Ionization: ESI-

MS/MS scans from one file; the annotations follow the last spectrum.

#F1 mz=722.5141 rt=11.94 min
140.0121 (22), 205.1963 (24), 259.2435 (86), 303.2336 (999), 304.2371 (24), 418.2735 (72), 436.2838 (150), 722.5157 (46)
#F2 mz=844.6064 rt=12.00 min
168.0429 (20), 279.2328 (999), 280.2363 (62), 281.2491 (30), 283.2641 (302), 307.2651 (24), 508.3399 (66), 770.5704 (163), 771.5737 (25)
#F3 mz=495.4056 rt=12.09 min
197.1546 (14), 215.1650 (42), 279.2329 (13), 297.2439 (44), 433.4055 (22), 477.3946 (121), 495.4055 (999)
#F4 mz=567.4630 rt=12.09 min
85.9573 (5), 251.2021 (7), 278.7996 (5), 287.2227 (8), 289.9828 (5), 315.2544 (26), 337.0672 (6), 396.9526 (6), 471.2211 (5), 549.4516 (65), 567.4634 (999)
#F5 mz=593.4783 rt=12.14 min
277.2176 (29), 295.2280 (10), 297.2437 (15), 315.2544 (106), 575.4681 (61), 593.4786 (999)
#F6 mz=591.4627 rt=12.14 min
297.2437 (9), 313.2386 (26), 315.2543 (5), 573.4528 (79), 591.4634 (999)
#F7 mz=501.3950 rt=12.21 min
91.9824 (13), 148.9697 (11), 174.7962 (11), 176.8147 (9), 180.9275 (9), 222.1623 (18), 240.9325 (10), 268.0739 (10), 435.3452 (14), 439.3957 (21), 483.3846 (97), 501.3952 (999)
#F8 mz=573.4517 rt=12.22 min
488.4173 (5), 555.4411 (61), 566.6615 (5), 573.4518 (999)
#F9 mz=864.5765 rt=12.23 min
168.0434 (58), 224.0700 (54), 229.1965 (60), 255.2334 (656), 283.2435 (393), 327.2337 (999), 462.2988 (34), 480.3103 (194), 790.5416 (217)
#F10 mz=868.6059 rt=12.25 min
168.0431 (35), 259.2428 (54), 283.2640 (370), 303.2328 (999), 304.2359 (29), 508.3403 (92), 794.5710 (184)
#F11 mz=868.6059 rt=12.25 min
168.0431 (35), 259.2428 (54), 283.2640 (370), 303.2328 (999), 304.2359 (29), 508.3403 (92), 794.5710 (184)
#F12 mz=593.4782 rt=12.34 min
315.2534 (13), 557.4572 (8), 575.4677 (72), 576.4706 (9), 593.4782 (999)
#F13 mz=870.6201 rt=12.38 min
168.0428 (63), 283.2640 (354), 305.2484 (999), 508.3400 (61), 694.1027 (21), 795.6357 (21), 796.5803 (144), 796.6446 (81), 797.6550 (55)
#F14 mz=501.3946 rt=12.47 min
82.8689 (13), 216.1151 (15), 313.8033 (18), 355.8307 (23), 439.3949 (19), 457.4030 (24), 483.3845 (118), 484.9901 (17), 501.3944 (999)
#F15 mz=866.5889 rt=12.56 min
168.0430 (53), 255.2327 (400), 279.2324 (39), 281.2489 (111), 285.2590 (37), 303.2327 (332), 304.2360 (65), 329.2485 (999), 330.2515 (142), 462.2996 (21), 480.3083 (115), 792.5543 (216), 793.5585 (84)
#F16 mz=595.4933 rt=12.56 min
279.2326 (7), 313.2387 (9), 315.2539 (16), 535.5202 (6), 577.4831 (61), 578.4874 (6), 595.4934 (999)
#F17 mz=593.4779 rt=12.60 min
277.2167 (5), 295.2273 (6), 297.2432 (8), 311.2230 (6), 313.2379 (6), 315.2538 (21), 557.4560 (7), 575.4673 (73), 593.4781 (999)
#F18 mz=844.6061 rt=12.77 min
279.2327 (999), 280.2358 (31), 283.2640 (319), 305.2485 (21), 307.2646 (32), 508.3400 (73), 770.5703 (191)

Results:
F1 (722.5141): Ion C41H73NO7P-, likely [M-H]- of C41H74NO7P; structure open.
Peak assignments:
  259.2435 = C19H31-
  303.2336 = C20H31O2-
  418.2735 = C21H41NO5P-
  436.2838 = C21H43NO6P-
  722.5157 = C41H73NO7P- precursor
F2 (844.6064): [M+CH3COO]- of PC 18:0_18:2, C44H84NO8P (rule-based lipid annotation). Double-bond positions are not determined.
Peak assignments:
  279.2328 = C18H31O2-
  283.2641 = C18H35O2-
  508.3399 = C25H51NO7P-
  770.5704 = C43H81NO8P- loss of C3H6O2
F3 (495.4056): Ion C30H55O5-, likely [M-H]- of C30H56O5; structure open. Likely class: Fatty Acyls.
Peak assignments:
  197.1546 = C12H21O2-
  215.1650 = C12H23O3-
  279.2329 = C18H31O2-
  297.2439 = C18H33O3-
  433.4055 = C29H53O2- loss of CH2O3
  477.3946 = C30H53O4- loss of H2O
  495.4055 = C30H55O5- precursor
F4 (567.4630): Ion C34H63O6-, likely [M-H]- of C34H64O6; structure open.
Peak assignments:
  251.2021 = C16H27O2-
  287.2227 = C16H31O4-
  315.2544 = C18H35O4-
  549.4516 = C34H61O5- loss of H2O
  567.4634 = C34H63O6- precursor
F5 (593.4783): Composition C36H65O6-; not identified further.
Peak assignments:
  277.2176 = C18H29O2-
  295.2280 = C18H31O3-
  297.2437 = C18H33O3-
  315.2544 = C18H35O4-
  575.4681 = C36H63O5- loss of H2O
  593.4786 = C36H65O6- precursor
F6 (591.4627): Ion C36H63O6-, likely [M-H]- of C36H64O6; structure open.
Peak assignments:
  297.2437 = C18H33O3-
  313.2386 = C18H33O4-
  315.2543 = C18H35O4-
  573.4528 = C36H61O5- loss of H2O
  591.4634 = C36H63O6- precursor
Ranked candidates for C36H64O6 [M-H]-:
  calamistrin E, CCCCCCCCCC=CCCC(O)C1CCC(C(O)CCCCCCCCCC(O)CCC2=CC(C)OC2=O)O1, p=0.13
  CCCCCCC(O)CCCC(O)C1CCC(C2CCC(C(O)CCCCCCCCCCCc3coc(C)c3)O2)O1, p=0.05
  CCCCCCCCCCC(O)C1CCC(C2CCC(C(O)CCCCCCCCCCCC3=CC(C)OC3=O)O2)O1, p=0.05
  CCCCCCCCCCC(O)C1CCC(C2CCC(C(O)CCCCCCCCC(O)CC3=CC(C)OC3=O)C2)O1, p=0.03
  CCCCCCCCCCCC=CCCC(O)C(O)CCC(O)C1CCC(CCCCCCCC2=CC(C)OC2=O)O1, p=0.03
  something else, p=0.71
F7 (501.3950): Ion C32H53O4-, likely [M-H]- of C32H54O4; structure open.
Peak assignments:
  222.1623 = C14H22O2-•
  439.3957 = C31H51O- loss of CH2O3
  483.3846 = C32H51O3- loss of H2O
  501.3952 = C32H53O4- precursor
F8 (573.4517): Composition C36H61O5-; not identified further.
Peak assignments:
  555.4411 = C36H59O4- loss of H2O
  573.4518 = C36H61O5- precursor
Ranked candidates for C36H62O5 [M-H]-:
  CCCCCCCCOC1=C(C)C(C)C(O)C=C1CCC(C)CCCC(C)(O)CCCC(C)=CCC=C(C)C(=O)O, p=0.14
  CCCCCCCCC12OC(C)(CCC=C(C)CCCC(C)(O)CCCC(C)C(=O)O)CCC1=CC(O)C(C)=C2C, p=0.09
  something else, p=0.77
F9 (864.5765): Lipid: PC 16:0_22:6 (C46H80NO8P, [M+CH3COO]-).
Peak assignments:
  168.0434 = C4H11NO4P-
  224.0700 = C7H15NO5P-
  229.1965 = C17H25-
  255.2334 = C16H31O2-
  283.2435 = C21H31-
  327.2337 = C22H31O2-
  790.5416 = C45H77NO8P- loss of C3H6O2
F10 (868.6059): [M+CH3COO]- of PC 18:0_20:4, C46H84NO8P (rule-based lipid annotation). Chain lengths come from the fragments; sn-positions and double-bond positions are open.
Peak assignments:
  259.2428 = C19H31-
  283.2640 = C18H35O2-
  303.2328 = C20H31O2-
  508.3403 = C25H51NO7P-
  794.5710 = C45H81NO8P- loss of C3H6O2
F11 (868.6059): PC 18:0_20:4, C46H84NO8P, [M+CH3COO]-; phosphatidylcholine by its class-specific fragments.
Peak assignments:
  259.2428 = C19H31-
  283.2640 = C18H35O2-
  303.2328 = C20H31O2-
  508.3403 = C25H51NO7P-
  794.5710 = C45H81NO8P- loss of C3H6O2
F12 (593.4782): Ion C36H65O6-, likely [M-H]- of C36H66O6; structure open.
Peak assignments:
  315.2534 = C18H35O4-
  557.4572 = C36H61O4- loss of 2 H2O
  575.4677 = C36H63O5- loss of H2O
  593.4782 = C36H65O6- precursor
F13 (870.6201): phosphatidylcholine; PC 18:0_20:3; C46H86NO8P; [M+CH3COO]-.
Peak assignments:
  168.0428 = C4H11NO4P-
  283.2640 = C18H35O2-
  305.2484 = C20H33O2-
  508.3400 = C25H51NO7P-
F14 (501.3946): Ion C32H53O4-, likely [M-H]- of C32H54O4; structure open.
Peak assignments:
  216.1151 = C14H16O2-•
  439.3949 = C31H51O- loss of CH2O3
  457.4030 = C31H53O2- loss of CO2
  483.3845 = C32H51O3- loss of H2O
  501.3944 = C32H53O4- precursor
F15 (866.5889): Lipid: PC 16:0_22:5 (C46H82NO8P, [M+CH3COO]-).
Peak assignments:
  168.0430 = C4H11NO4P-
  255.2327 = C16H31O2-
  281.2489 = C18H33O2-
  303.2327 = C20H31O2-
  329.2485 = C22H33O2-
  480.3083 = C23H47NO7P-
  792.5543 = C45H79NO8P- loss of C3H6O2
F16 (595.4933): Ion C36H67O6-, likely [M-H]- of C36H68O6; structure open. Likely class: Fatty Acyls.
Peak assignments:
  279.2326 = C18H31O2-
  313.2387 = C18H33O4-
  315.2539 = C18H35O4-
  577.4831 = C36H65O5- loss of H2O
  595.4934 = C36H67O6- precursor
F17 (593.4779): Ion C36H65O6-, likely [M-H]- of C36H66O6; structure open. Likely class: Fatty Acyls.
Peak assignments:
  277.2167 = C18H29O2-
  295.2273 = C18H31O3-
  297.2432 = C18H33O3-
  311.2230 = C18H31O4-
  313.2379 = C18H33O4-
  315.2538 = C18H35O4-
  557.4560 = C36H61O4- loss of 2 H2O
  575.4673 = C36H63O5- loss of H2O
  593.4781 = C36H65O6- precursor
F18 (844.6061): Level 3: PC 18:0_18:2 | C44H84NO8P | [M+CH3COO]-.
Peak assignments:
  279.2327 = C18H31O2-
  283.2640 = C18H35O2-
  508.3400 = C25H51NO7P-
  770.5703 = C43H81NO8P- loss of C3H6O2
